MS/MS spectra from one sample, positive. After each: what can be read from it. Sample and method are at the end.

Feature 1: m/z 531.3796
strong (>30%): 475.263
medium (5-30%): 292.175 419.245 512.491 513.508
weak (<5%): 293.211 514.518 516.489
No annotation. Retention time: 1933 s.

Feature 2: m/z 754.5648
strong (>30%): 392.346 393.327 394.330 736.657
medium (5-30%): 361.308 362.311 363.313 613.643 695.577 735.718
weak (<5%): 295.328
Not annotated. Retention time: 3518 s.

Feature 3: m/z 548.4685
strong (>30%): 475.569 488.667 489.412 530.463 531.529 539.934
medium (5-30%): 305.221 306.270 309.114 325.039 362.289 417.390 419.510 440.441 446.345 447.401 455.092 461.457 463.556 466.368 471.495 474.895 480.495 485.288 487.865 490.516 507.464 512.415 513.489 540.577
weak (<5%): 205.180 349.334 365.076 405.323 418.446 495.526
No annotation. Retention time: 5002 s.

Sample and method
Source: Homo sapiens
MS platform: LTQ Orbitrap Velos
Study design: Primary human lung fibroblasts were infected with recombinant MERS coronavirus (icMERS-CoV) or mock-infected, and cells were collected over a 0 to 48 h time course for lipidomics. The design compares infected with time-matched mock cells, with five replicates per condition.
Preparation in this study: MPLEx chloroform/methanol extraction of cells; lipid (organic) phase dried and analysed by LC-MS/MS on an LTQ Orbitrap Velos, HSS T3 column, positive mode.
Treatment: icMERS-CoV infection
Material: primary lung fibroblasts
Method: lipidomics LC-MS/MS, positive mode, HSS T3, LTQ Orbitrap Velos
Time: 0 h
Data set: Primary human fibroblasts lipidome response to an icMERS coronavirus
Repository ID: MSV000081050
